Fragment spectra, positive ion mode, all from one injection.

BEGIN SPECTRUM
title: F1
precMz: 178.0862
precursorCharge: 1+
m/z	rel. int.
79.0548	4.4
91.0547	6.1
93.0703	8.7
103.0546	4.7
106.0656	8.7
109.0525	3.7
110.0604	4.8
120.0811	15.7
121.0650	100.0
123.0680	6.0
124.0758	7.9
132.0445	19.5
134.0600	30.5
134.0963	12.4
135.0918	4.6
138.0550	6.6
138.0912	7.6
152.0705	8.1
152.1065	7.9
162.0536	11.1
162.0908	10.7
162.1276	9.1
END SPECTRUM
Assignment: The ion is C10H12NO2+. Estimated probability 0.96. Retention 8.2 min.
Annotated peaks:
  152.0705 C8H10NO2+ (loss of C2H2)
  138.0550 C7H8NO2+ (loss of C3H4)
  134.0963 C9H12N+ (loss of CO2)
  134.0600 C8H8NO+ (loss of C2H4O)
  132.0445 C8H6NO+ (loss of C2H6O)
  124.0758 C7H10NO+ (loss of C3H2O)
  121.0650 C8H9O+ (loss of C2H3NO)
  120.0811 C8H10N+ (loss of C2H2O2)
  110.0604 C6H8NO+ (loss of C4H4O)
  106.0656 C7H8N+ (loss of C3H4O2)
  103.0546 C8H7+ (loss of C2H5NO2)
  93.0703 C7H9+ (loss of C3H3NO2)
  91.0547 C7H7+ (loss of C3H5NO2)
  79.0548 C6H7+ (loss of C4H5NO2)

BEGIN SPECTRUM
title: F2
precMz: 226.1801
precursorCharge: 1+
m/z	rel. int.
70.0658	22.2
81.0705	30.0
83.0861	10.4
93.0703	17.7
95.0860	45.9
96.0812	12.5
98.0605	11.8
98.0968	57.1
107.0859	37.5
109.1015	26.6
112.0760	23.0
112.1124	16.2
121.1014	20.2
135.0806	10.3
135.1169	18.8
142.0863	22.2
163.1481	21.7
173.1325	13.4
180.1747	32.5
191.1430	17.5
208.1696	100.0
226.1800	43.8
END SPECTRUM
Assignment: The ion is C13H24NO2+. Estimated probability 0.97. Retention 8.4 min.
Annotated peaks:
  226.1800 precursor
  208.1696 C13H22NO+ (loss of H2O)
  191.1430 C13H19O+ (loss of H2O + NH3)
  180.1747 C12H22N+ (loss of CH2O2)
  173.1325 C13H17+ (loss of 2 H2O + NH3)
  163.1481 C12H19+ (loss of CH5NO2)
  142.0863 C7H12NO2+ (loss of C6H12)
  135.1169 C10H15+ (loss of C3H9NO2)
  121.1014 C9H13+ (loss of C4H11NO2)
  112.1124 C7H14N+ (loss of C6H10O2)
  112.0760 C6H10NO+ (loss of C7H14O)
  109.1015 C8H13+ (loss of C5H11NO2)
  107.0859 C8H11+ (loss of C5H13NO2)
  98.0968 C6H12N+ (loss of C7H12O2)
  98.0605 C5H8NO+ (loss of C8H16O)
  96.0812 C6H10N+ (loss of C7H14O2)
  95.0860 C7H11+ (loss of C6H13NO2)
  93.0703 C7H9+ (loss of C6H15NO2)
  83.0861 C6H11+ (loss of C7H13NO2)
  81.0705 C6H9+ (loss of C7H15NO2)
  70.0658 C4H8N+ (loss of C9H16O2)

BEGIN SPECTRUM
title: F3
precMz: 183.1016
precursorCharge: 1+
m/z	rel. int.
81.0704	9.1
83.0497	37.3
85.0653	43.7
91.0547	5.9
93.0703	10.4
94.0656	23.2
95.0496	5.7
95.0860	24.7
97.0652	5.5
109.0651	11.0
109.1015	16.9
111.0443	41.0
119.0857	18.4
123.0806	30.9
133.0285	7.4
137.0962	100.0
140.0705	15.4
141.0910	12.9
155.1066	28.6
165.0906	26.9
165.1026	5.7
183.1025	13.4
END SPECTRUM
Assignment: The ion is C10H15O3+. Estimated probability 1.00. Retention 8.3 min.
Annotated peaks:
  183.1025 precursor
  165.0906 C10H13O2+ (loss of H2O)
  155.1066 C9H15O2+ (loss of CO)
  141.0910 C8H13O2+ (loss of C2H2O)
  137.0962 C9H13O+ (loss of CH2O2)
  123.0806 C8H11O+ (loss of C2H4O2)
  119.0857 C9H11+ (loss of CH2O2 + H2O)
  111.0443 C6H7O2+ (loss of C4H8O)
  109.1015 C8H13+ (loss of C2H2O3)
  109.0651 C7H9O+ (loss of C3H6O2)
  97.0652 C6H9O+ (loss of C4H6O2)
  95.0860 C7H11+ (loss of C3H4O3)
  95.0496 C6H7O+ (loss of C4H8O2)
  93.0703 C7H9+ (loss of C3H6O3)
  91.0547 C7H7+ (loss of C3H8O3)
  85.0653 C5H9O+ (loss of C5H6O2)
  83.0497 C5H7O+ (loss of C5H8O2)
  81.0704 C6H9+ (loss of C4H6O3)

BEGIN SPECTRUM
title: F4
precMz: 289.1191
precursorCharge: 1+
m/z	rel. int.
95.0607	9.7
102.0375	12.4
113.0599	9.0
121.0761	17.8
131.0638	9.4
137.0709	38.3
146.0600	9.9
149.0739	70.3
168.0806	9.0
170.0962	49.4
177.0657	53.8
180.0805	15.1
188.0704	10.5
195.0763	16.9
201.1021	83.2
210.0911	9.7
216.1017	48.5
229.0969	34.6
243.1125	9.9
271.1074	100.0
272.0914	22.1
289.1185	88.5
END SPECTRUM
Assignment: Likely formula C15H16N2O4 ([M+H]+, ion C15H17N2O4+). Estimated probability 0.93. Retention 8.5 min.
Annotated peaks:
  289.1185 precursor
  272.0914 C15H14NO4+ (loss of NH3)
  271.1074 C15H15N2O3+ (loss of H2O)
  243.1125 C14H15N2O2+ (loss of CH2O2)
  229.0969 C13H13N2O2+ (loss of C2H4O2)
  216.1017 C13H14NO2+ (loss of C2H3NO2)
  210.0911 C14H12NO+ (loss of CH5NO3)
  201.1021 C12H13N2O+ (loss of C3H4O3)
  195.0763 C9H11N2O3+ (loss of C6H6O)
  188.0704 C11H10NO2+ (loss of C4H7NO2)
  180.0805 C13H10N+ (loss of C2H7NO4)
  177.0657 C9H9N2O2+ (loss of C6H8O2)
  170.0962 C12H12N+ (loss of C3H5NO4)
  168.0806 C12H10N+ (loss of C3H7NO4)
  146.0600 C9H8NO+ (loss of C6H9NO3)
  137.0709 C7H9N2O+ (loss of C8H8O3)
  121.0761 C7H9N2+ (loss of C8H8O4)
  113.0599 C6H9O2+ (loss of C9H8N2O2)
  95.0607 C5H7N2+ (loss of C10H10O4)

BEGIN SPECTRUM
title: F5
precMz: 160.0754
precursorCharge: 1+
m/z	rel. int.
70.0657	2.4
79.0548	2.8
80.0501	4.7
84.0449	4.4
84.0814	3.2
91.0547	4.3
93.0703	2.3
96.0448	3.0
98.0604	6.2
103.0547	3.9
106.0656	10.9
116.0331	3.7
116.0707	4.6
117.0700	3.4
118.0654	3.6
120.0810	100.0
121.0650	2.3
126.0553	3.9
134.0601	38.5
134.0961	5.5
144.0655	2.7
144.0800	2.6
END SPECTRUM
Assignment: The ion is C10H10NO+. Estimated probability 0.95. Retention 8.3 min.
Annotated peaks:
  134.0601 C8H8NO+ (loss of C2H2)
  106.0656 C7H8N+ (loss of C3H2O)
  91.0547 C7H7+ (loss of C3H3NO)
  84.0449 C4H6NO+ (loss of C6H4)
  80.0501 C5H6N+ (loss of C5H4O)

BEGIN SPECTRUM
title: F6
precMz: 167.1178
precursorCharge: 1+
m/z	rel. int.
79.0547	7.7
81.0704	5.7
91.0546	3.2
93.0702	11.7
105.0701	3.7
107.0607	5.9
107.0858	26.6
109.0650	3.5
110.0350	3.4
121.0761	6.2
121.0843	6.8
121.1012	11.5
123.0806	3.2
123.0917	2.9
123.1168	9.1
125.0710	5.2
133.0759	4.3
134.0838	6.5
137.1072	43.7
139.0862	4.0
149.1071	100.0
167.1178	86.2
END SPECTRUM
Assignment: The ion is C9H15N2O+. Estimated probability 0.99. Retention 8.4 min.
Annotated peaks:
  167.1178 precursor
  149.1071 C9H13N2+ (loss of H2O)
  139.0862 C7H11N2O+ (loss of C2H4)
  137.1072 C8H13N2+ (loss of CH2O)
  133.0759 C8H9N2+ (loss of CH6O)
  125.0710 C6H9N2O+ (loss of C3H6)
  121.0761 C7H9N2+ (loss of C2H6O)
  107.0858 C8H11+ (loss of CH4N2O)
  107.0607 C6H7N2+ (loss of C3H8O)
  93.0702 C7H9+ (loss of C2H6N2O)
  81.0704 C6H9+ (loss of C3H6N2O)
  79.0547 C6H7+ (loss of C3H8N2O)

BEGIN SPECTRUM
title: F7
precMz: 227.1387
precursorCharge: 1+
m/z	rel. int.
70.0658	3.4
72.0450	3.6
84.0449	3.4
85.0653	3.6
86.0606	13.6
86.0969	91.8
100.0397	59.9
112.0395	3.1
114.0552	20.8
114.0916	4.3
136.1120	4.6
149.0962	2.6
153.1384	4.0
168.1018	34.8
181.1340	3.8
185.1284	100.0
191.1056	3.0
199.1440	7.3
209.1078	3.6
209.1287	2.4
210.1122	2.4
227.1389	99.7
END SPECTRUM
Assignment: Likely formula C11H18N2O3 ([M+H]+, ion C11H19N2O3+). Estimated probability 0.74. Retention 8.1 min.
Annotated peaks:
  227.1389 precursor
  199.1440 C10H19N2O2+ (loss of CO)
  185.1284 C9H17N2O2+ (loss of C2H2O)
  168.1018 C9H14NO2+ (loss of C2H5NO)
  136.1120 C9H14N+ (loss of C2H5NO3)
  114.0916 C6H12NO+ (loss of C5H7NO2)
  114.0552 C5H8NO2+ (loss of C6H11NO)
  100.0397 C4H6NO2+ (loss of C7H13NO)
  86.0969 C5H12N+ (loss of C6H7NO3)
  86.0606 C4H8NO+ (loss of C7H11NO2)

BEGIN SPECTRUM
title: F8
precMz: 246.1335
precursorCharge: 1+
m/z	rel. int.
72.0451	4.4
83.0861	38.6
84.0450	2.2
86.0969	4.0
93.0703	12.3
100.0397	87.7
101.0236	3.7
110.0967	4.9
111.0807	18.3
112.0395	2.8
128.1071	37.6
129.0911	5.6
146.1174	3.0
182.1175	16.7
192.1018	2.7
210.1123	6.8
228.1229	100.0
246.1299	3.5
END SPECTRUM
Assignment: Likely formula C11H19NO5 ([M+H]+, ion C11H20NO5+). Likely class: Fatty Acyls. Estimated probability 0.98. Retention 8.4 min.
Structure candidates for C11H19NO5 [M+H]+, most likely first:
  0.14 O=C(O)CCCCCCNC(=O)CCC(=O)O (in silico)
  0.05 6-(3-carboxypropanoylamino)-2-methylhexanoic acid, CC(CCCCNC(=O)CCC(=O)O)C(=O)O
  0.81 none of these
Annotated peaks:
  228.1229 C11H18NO4+ (loss of H2O)
  210.1123 C11H16NO3+ (loss of 2 H2O)
  182.1175 C10H16NO2+ (loss of CH2O2 + H2O)
  129.0911 C7H13O2+ (loss of C4H7NO3)
  128.1071 C7H14NO+ (loss of C4H6O4)
  111.0807 C7H11O+ (loss of C4H9NO4)
  110.0967 C7H12N+ (loss of C4H8O5)
  100.0397 C4H6NO2+ (loss of C7H14O3)
  93.0703 C7H9+ (loss of C4H11NO5)
  83.0861 C6H11+ (loss of C5H9NO5)
  72.0451 C3H6NO+ (loss of C8H14O4)

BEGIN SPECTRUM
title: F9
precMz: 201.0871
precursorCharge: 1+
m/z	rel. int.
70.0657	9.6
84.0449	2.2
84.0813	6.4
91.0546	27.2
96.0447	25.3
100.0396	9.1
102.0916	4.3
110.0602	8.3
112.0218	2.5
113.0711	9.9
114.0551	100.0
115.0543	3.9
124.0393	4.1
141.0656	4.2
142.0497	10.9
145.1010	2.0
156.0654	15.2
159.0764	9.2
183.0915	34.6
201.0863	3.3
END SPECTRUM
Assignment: The ion is C8H13N2O4+. Likely class: Carboxylic acids and derivatives. Estimated probability 0.99. Retention 8.5 min.
Annotated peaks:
  201.0863 precursor
  159.0764 C6H11N2O3+ (loss of C2H2O)
  156.0654 C7H10NO3+ (loss of CH3NO)
  142.0497 C6H8NO3+ (loss of C2H5NO)
  141.0656 C6H9N2O2+ (loss of C2H4O2)
  124.0393 C6H6NO2+ (loss of C2H7NO2)
  114.0551 C5H8NO2+ (loss of C3H5NO2)
  113.0711 C5H9N2O+ (loss of C3H4O3)
  110.0602 C6H8NO+ (loss of C2H5NO3)
  102.0916 C5H12NO+ (loss of C3HNO3)
  100.0396 C4H6NO2+ (loss of C4H7NO2)
  96.0447 C5H6NO+ (loss of C3H7NO3)
  91.0546 C7H7+ (loss of CH6N2O4)
  84.0813 C5H10N+ (loss of C3H3NO4)
  70.0657 C4H8N+ (loss of C4H5NO4)

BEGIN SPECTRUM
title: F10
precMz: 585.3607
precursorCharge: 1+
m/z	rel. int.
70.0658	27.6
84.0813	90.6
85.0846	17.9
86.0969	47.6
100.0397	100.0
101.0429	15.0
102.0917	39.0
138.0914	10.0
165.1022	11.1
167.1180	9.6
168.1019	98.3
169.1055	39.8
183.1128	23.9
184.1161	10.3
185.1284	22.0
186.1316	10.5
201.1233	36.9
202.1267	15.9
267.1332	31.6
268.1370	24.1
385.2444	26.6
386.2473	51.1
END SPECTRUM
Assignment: Formula C27H48N6O8, ion [M+H]+. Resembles dehydroxynocardamine (O=C1CCC(=O)NCCCCCN(O)C(=O)CCC(=O)NCCCCCN(O)C(=O)CCC(=O)NCCCCCN1) but not peak for peak; possibly an isomer. (Phenylpropanoids and polyketides > Macrolactams). Retention 8.5 min.
Annotated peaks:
  385.2444 C18H33N4O5+
  267.1332 C11H17N5O3+•
  201.1233 C9H17N2O3+
  185.1284 C9H17N2O2+
  183.1128 C9H15N2O2+
  168.1019 C9H14NO2+
  167.1180 C9H15N2O+
  165.1022 C9H13N2O+
  138.0914 C8H12NO+
  102.0917 C5H12NO+
  100.0397 C4H6NO2+
  86.0969 C5H12N+
  84.0813 C5H10N+
  70.0658 C4H8N+

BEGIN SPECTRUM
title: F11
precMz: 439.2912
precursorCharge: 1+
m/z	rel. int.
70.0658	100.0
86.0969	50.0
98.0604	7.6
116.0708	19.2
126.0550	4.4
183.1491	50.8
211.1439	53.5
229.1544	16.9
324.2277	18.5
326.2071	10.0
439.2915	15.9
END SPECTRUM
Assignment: Likely formula C22H38N4O5 ([M+H]+, ion C22H39N4O5+). Likely class: Polypeptides. Estimated probability 0.98. Retention 8.1 min.
Structure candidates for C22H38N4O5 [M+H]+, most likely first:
  0.04 CC(C)CC(N)C(=O)N1CCCC1C(=O)N1CCCC1C(=O)NC(CC(C)C)C(=O)O
  0.04 CCC(C)C(NC(=O)C1CCCN1C(=O)C1CCCN1C(=O)C(N)CC(C)C)C(=O)O (in silico)
  0.03 CCC(C)C(N)C(=O)N1CCCC1C(=O)N1CCCC1C(=O)NC(C(=O)O)C(C)CC (in silico)
  0.03 CCC(C)C(N)C(=O)N1CCCC1C(=O)N1CCCC1C(=O)NC(CC(C)C)C(=O)O (in silico)
  0.86 none of these
Annotated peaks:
  439.2915 precursor
  326.2071 C16H28N3O4+ (loss of C6H11NO)
  324.2277 C17H30N3O3+ (loss of C5H9NO2)
  229.1544 C11H21N2O3+
  211.1439 C11H19N2O2+
  183.1491 C10H19N2O+
  126.0550 C6H8NO2+
  116.0708 C5H10NO2+
  98.0604 C5H8NO+
  86.0969 C5H12N+
  70.0658 C4H8N+

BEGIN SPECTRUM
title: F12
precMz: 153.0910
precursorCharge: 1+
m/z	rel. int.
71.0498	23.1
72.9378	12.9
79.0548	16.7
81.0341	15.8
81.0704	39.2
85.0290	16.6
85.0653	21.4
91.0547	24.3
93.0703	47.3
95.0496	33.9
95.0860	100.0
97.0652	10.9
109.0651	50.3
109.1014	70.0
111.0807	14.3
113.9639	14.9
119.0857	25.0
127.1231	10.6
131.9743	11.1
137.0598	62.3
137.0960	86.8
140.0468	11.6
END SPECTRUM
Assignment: The ion is C9H13O2+. Estimated probability 0.98. Retention 8.5 min.
Annotated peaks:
  137.0598 C8H9O2+ (loss of CH4)
  111.0807 C7H11O+ (loss of C2H2O)
  109.1014 C8H13+ (loss of CO2)
  109.0651 C7H9O+ (loss of C2H4O)
  97.0652 C6H9O+ (loss of C3H4O)
  95.0860 C7H11+ (loss of C2H2O2)
  95.0496 C6H7O+ (loss of C3H6O)
  93.0703 C7H9+ (loss of C2H4O2)
  91.0547 C7H7+ (loss of C2H6O2)
  85.0653 C5H9O+ (loss of C4H4O)
  85.0290 C4H5O2+ (loss of C5H8)
  81.0704 C6H9+ (loss of C3H4O2)
  81.0341 C5H5O+ (loss of C4H8O)
  79.0548 C6H7+ (loss of C3H6O2)
  71.0498 C4H7O+ (loss of C5H6O)

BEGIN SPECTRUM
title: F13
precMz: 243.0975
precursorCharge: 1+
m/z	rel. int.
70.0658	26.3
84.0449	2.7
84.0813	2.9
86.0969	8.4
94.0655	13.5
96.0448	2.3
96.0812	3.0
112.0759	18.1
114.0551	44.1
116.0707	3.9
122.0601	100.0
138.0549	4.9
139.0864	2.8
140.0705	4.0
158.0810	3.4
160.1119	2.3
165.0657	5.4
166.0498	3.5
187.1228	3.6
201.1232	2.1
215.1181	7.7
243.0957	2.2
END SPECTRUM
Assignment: The ion is C10H15N2O5+. Estimated probability 0.99. Retention 8.5 min.
Annotated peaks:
  243.0957 precursor
  165.0657 C8H9N2O2+ (loss of C2H6O3)
  138.0549 C7H8NO2+ (loss of C3H7NO3)
  122.0601 C7H8NO+ (loss of C3H7NO4)
  114.0551 C5H8NO2+ (loss of C5H7NO3)
  112.0759 C6H10NO+ (loss of C4H5NO4)
  94.0655 C6H8N+ (loss of C4H7NO5)
  86.0969 C5H12N+ (loss of C5H3NO5)
  70.0658 C4H8N+ (loss of C6H7NO5)

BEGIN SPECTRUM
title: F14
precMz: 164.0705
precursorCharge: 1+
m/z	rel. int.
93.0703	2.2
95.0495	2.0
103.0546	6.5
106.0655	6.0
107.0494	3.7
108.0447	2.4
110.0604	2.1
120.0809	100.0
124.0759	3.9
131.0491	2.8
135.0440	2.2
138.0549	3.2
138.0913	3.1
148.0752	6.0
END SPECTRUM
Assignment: The ion is C9H10NO2+. Estimated probability 0.99. Retention 8.4 min.
Annotated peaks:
  120.0809 C8H10N+ (loss of CO2)
  106.0655 C7H8N+ (loss of C2H2O2)
  103.0546 C8H7+ (loss of CH3NO2)

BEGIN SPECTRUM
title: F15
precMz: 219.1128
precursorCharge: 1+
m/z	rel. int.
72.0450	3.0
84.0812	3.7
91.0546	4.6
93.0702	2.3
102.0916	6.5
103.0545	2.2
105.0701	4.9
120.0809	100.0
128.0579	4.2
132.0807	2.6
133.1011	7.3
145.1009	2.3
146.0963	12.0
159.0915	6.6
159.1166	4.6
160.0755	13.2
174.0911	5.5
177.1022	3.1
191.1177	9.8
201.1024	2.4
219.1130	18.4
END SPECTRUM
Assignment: Likely formula C12H14N2O2 ([M+H]+, ion C12H15N2O2+). Likely class: Carboxylic acids and derivatives. Estimated probability 0.92. Retention 8.4 min.
Structure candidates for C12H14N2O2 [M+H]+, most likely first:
  0.11 Cyclo(L-Phe-Ala), CC1NC(=O)C(Cc2ccccc2)NC1=O
  0.89 none of these
Annotated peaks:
  219.1130 precursor
  191.1177 C11H15N2O+ (loss of CO)
  174.0911 C11H12NO+ (loss of CH3NO)
  160.0755 C10H10NO+ (loss of C2H5NO)
  159.0915 C10H11N2+ (loss of C2H4O2)
  146.0963 C10H12N+ (loss of C2H3NO2)
  133.1011 C10H13+ (loss of C2H2N2O2)
  120.0809 C8H10N+ (loss of C4H5NO2)
  105.0701 C8H9+ (loss of C4H6N2O2)
  91.0546 C7H7+ (loss of C5H8N2O2)

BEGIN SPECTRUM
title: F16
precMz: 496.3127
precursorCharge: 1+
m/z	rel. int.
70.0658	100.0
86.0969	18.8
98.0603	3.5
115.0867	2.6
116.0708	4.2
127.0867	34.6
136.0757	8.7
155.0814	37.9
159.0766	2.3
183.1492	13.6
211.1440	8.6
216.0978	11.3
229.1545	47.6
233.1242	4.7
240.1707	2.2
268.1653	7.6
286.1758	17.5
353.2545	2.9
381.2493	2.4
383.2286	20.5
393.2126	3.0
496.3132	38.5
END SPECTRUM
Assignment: Likely formula C24H41N5O6 ([M+H]+, ion C24H42N5O6+). Likely class: Polypeptides. Estimated probability 0.97. Retention 8.2 min.
Annotated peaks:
  496.3132 precursor
  383.2286 C18H31N4O5+ (loss of C6H11NO)
  286.1758 C13H24N3O4+
  268.1653 C13H22N3O3+
  233.1242 C8H17N4O4+
  229.1545 C11H21N2O3+
  216.0978 C8H14N3O4+
  211.1440 C11H19N2O2+
  183.1492 C10H19N2O+
  155.0814 C7H11N2O2+
  136.0757 C8H10NO+
  127.0867 C6H11N2O+
  116.0708 C5H10NO2+
  86.0969 C5H12N+
  70.0658 C4H8N+

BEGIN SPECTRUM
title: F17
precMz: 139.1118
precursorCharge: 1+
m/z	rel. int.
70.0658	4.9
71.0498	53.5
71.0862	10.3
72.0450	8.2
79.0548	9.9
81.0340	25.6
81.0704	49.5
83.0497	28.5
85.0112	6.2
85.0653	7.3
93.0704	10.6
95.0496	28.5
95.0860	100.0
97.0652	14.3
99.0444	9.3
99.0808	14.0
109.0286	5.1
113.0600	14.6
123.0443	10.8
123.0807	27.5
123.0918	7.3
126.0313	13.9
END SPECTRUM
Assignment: The ion is C9H15O+. Estimated probability 0.99. Retention 8.4 min.
Annotated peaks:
  123.0807 C8H11O+ (loss of CH4)
  99.0808 C6H11O+ (loss of C3H4)
  97.0652 C6H9O+ (loss of C3H6)
  95.0860 C7H11+ (loss of C2H4O)
  95.0496 C6H7O+ (loss of C3H8)
  93.0704 C7H9+ (loss of C2H6O)
  85.0653 C5H9O+ (loss of C4H6)
  83.0497 C5H7O+ (loss of C4H8)
  81.0704 C6H9+ (loss of C3H6O)
  81.0340 C5H5O+ (loss of C4H10)
  79.0548 C6H7+ (loss of C3H8O)
  71.0862 C5H11+ (loss of C4H4O)
  71.0498 C4H7O+ (loss of C5H8)

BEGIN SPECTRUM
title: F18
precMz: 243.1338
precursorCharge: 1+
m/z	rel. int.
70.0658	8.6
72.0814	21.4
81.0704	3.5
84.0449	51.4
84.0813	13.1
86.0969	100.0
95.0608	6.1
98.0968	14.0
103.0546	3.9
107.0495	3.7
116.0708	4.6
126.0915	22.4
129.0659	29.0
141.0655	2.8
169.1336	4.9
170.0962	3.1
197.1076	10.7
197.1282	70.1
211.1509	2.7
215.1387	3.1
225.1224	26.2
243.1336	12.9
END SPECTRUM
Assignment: Likely formula C11H18N2O4 ([M+H]+, ion C11H19N2O4+). Likely class: Carboxylic acids and derivatives. Estimated probability 0.80. Retention 8.2 min.
Structure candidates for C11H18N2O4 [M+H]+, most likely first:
  0.05 3-(5-butan-2-yl-3,6-dioxopiperazin-2-yl)propanoic acid, CCC(C)C1NC(=O)C(CCC(=O)O)NC1=O
  0.05 PyroglutamylIsoleucine, CCC(C)C(NC(=O)C1CCC(=O)N1)C(=O)O
  0.05 Pyroglutamylleucine, CC(C)CC(NC(=O)C1CCC(=O)N1)C(=O)O
  0.85 none of these
Annotated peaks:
  243.1336 precursor
  197.1282 C10H17N2O2+ (loss of CH2O2)
  169.1336 C9H17N2O+ (loss of C2H2O3)
  129.0659 C5H9N2O2+ (loss of C6H10O2)
  126.0915 C7H12NO+ (loss of C4H7NO3)
  116.0708 C5H10NO2+ (loss of C6H9NO2)
  98.0968 C6H12N+ (loss of C5H7NO4)
  95.0608 C5H7N2+ (loss of C6H12O4)
  86.0969 C5H12N+ (loss of C6H7NO4)
  84.0813 C5H10N+ (loss of C6H9NO4)
  84.0449 C4H6NO+ (loss of C7H13NO3)
  72.0814 C4H10N+ (loss of C7H9NO4)
  70.0658 C4H8N+ (loss of C7H11NO4)

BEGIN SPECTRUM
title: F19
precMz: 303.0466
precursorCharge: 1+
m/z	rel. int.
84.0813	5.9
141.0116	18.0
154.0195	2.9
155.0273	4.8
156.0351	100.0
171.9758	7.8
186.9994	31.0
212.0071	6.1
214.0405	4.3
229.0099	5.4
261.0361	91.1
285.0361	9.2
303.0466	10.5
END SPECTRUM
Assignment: Likely formula C11H14N2O4S2 ([M+H]+, ion C11H15N2O4S2+). Estimated probability 0.98. Retention 8.6 min.
Annotated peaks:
  303.0466 precursor
  285.0361 C11H13N2O3S2+ (loss of H2O)
  261.0361 C9H13N2O3S2+ (loss of C2H2O)
  229.0099 C8H9N2O2S2+ (loss of C3H6O2)
  186.9994 C6H7N2OS2+ (loss of C5H8O3)
  156.0351 C6H8N2OS+•
  155.0273 C6H7N2OS+ (loss of C5H8O3S)
  141.0116 C5H5N2OS+ (loss of C6H10O3S)
  84.0813 C5H10N+

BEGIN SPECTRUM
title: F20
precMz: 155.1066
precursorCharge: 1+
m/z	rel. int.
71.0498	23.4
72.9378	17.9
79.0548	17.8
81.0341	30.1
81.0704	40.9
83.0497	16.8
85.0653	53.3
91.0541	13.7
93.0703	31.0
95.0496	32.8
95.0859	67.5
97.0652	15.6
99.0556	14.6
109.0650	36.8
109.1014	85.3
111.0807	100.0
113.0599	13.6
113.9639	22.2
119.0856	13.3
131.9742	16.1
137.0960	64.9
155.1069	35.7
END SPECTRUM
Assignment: Level 4: C9H15O2+. Retention 8.5 min.
Annotated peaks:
  155.1069 precursor
  137.0960 C9H13O+ (loss of H2O)
  119.0856 C9H11+ (loss of 2 H2O)
  113.0599 C6H9O2+ (loss of C3H6)
  111.0807 C7H11O+ (loss of C2H4O)
  109.1014 C8H13+ (loss of CH2O2)
  109.0650 C7H9O+ (loss of C2H6O)
  97.0652 C6H9O+ (loss of C3H6O)
  95.0859 C7H11+ (loss of C2H4O2)
  95.0496 C6H7O+ (loss of C3H8O)
  93.0703 C7H9+ (loss of C2H6O2)
  91.0541 C7H7+ (loss of C2H8O2)
  85.0653 C5H9O+ (loss of C4H6O)
  83.0497 C5H7O+ (loss of C4H8O)
  81.0704 C6H9+ (loss of C3H6O2)
  81.0341 C5H5O+ (loss of C4H10O)
  79.0548 C6H7+ (loss of C3H8O2)
  71.0498 C4H7O+ (loss of C5H8O)

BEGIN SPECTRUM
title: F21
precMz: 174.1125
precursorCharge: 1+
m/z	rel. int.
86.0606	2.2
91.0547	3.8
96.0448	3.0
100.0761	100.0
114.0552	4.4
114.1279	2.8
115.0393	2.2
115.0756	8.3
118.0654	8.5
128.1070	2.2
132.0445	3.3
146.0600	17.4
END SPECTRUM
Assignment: Likely formula C8H15NO3 ([M+H]+, ion C8H16NO3+). Estimated probability 0.87. Retention 8.2 min.
Annotated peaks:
  115.0756 C6H11O2+ (loss of C2H5NO)
  114.0552 C5H8NO2+ (loss of C3H8O)
  100.0761 C5H10NO+ (loss of C3H6O2)

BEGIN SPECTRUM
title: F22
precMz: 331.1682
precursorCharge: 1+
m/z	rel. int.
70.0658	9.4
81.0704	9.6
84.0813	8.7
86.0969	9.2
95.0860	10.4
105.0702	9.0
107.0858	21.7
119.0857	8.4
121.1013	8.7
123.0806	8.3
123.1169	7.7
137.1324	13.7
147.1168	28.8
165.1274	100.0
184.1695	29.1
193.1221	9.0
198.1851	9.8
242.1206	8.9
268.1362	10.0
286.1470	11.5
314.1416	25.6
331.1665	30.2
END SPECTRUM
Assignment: The ion is C15H27N2O4S+. Estimated probability 0.99. Retention 8.2 min.
Annotated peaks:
  331.1665 precursor
  314.1416 C15H24NO4S+ (loss of NH3)
  286.1470 C14H24NO3S+ (loss of CH3NO)
  268.1362 C14H22NO2S+ (loss of CH5NO2)
  242.1206 C12H20NO2S+ (loss of C3H7NO2)
  198.1851 C12H24NO+ (loss of C3H3NO3S)
  193.1221 C12H17O2+ (loss of C3H10N2O2S)
  184.1695 C11H22NO+ (loss of C4H5NO3S)
  165.1274 C11H17O+ (loss of C4H10N2O3S)
  147.1168 C11H15+ (loss of C4H12N2O4S)
  137.1324 C10H17+ (loss of C5H10N2O4S)
  123.1169 C9H15+
  123.0806 C8H11O+
  121.1013 C9H13+
  119.0857 C9H11+
  107.0858 C8H11+
  105.0702 C8H9+
  95.0860 C7H11+
  86.0969 C5H12N+
  84.0813 C5H10N+
  81.0704 C6H9+
  70.0658 C4H8N+

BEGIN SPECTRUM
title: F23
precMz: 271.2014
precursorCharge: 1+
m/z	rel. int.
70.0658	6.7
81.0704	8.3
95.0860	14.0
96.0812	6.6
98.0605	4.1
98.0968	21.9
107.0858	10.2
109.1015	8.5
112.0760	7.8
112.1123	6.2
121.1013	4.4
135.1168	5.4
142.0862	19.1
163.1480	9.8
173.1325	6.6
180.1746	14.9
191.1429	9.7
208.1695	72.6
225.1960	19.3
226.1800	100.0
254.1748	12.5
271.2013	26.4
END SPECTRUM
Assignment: Likely formula C14H26N2O3 ([M+H]+, ion C14H27N2O3+). Estimated probability 0.73. Retention 8.4 min.
Annotated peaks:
  271.2013 precursor
  254.1748 C14H24NO3+ (loss of NH3)
  226.1800 C13H24NO2+ (loss of CH3NO)
  225.1960 C13H25N2O+ (loss of CH2O2)
  208.1695 C13H22NO+ (loss of CH5NO2)
  191.1429 C13H19O+ (loss of CH8N2O2)
  180.1746 C12H22N+ (loss of C2H5NO3)
  173.1325 C13H17+ (loss of CH10N2O3)
  163.1480 C12H19+ (loss of C2H8N2O3)
  142.0862 C7H12NO2+ (loss of C7H15NO)
  135.1168 C10H15+ (loss of C4H12N2O3)
  121.1013 C9H13+ (loss of C5H14N2O3)
  112.1123 C7H14N+ (loss of C7H13NO3)
  112.0760 C6H10NO+ (loss of C8H17NO2)
  109.1015 C8H13+ (loss of C6H14N2O3)
  107.0858 C8H11+ (loss of C6H16N2O3)
  98.0968 C6H12N+ (loss of C8H15NO3)
  98.0605 C5H8NO+ (loss of C9H19NO2)
  96.0812 C6H10N+ (loss of C8H17NO3)
  95.0860 C7H11+ (loss of C7H16N2O3)
  81.0704 C6H9+ (loss of C8H18N2O3)
  70.0658 C4H8N+

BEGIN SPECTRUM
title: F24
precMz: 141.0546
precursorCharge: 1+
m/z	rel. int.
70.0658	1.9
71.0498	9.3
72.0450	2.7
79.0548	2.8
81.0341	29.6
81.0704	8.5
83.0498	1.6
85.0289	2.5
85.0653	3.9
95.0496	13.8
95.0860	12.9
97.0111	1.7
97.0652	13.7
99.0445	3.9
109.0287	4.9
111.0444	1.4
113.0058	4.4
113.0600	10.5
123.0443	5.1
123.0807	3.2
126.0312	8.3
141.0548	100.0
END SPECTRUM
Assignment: The ion is C7H9O3+. Estimated probability 1.00. Retention 8.3 min.
Annotated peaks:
  141.0548 precursor
  126.0312 C6H6O3+•
  123.0443 C7H7O2+ (loss of H2O)
  113.0600 C6H9O2+ (loss of CO)
  111.0444 C6H7O2+ (loss of CH2O)
  109.0287 C6H5O2+ (loss of CH4O)
  99.0445 C5H7O2+ (loss of C2H2O)
  97.0652 C6H9O+ (loss of CO2)
  95.0496 C6H7O+ (loss of CH2O2)
  85.0653 C5H9O+ (loss of C2O2)
  85.0289 C4H5O2+ (loss of C3H4O)
  83.0498 C5H7O+ (loss of C2H2O2)
  81.0341 C5H5O+ (loss of C2H4O2)
  79.0548 C6H7+ (loss of CH2O3)
  71.0498 C4H7O+ (loss of C3H2O2)

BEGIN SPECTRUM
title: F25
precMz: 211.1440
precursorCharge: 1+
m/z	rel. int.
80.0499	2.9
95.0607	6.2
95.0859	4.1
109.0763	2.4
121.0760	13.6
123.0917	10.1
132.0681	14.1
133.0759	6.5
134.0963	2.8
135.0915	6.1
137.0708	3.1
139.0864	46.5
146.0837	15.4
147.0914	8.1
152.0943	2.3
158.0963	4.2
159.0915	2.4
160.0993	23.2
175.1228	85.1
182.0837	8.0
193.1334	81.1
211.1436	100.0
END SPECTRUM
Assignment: Likely formula C11H18N2O2 ([M+H]+, ion C11H19N2O2+). Estimated probability 0.95. Retention 8.4 min.
Annotated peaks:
  211.1436 precursor
  193.1334 C11H17N2O+ (loss of H2O)
  175.1228 C11H15N2+ (loss of 2 H2O)
  160.0993 C10H12N2+•
  158.0963 C11H12N+ (loss of 2 H2O + NH3)
  147.0914 C9H11N2+ (loss of C2H8O2)
  146.0837 C9H10N2+•
  139.0864 C7H11N2O+ (loss of C4H8O)
  135.0915 C8H11N2+ (loss of C3H8O2)
  133.0759 C8H9N2+ (loss of C3H10O2)
  132.0681 C8H8N2+•
  123.0917 C7H11N2+ (loss of C4H8O2)
  121.0760 C7H9N2+ (loss of C4H10O2)
  95.0859 C7H11+ (loss of C4H8N2O2)
  95.0607 C5H7N2+ (loss of C6H12O2)

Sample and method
Species: Streptomyces clavuligerus
Study design: Streptomyces clavuligerus wild type and strains overexpressing frr, rpsL or rpsL variants (K88E, L90K, R94G) were grown on solid media and extracted with methanol or ethyl acetate. Untargeted LC-MS/MS and molecular networking were used to find specialized metabolites, including ones from silent gene clusters.
Strain: ATCC 27064
Dataset: Streptomyces clavuligerus Lab
Keywords: Specialized metabolites
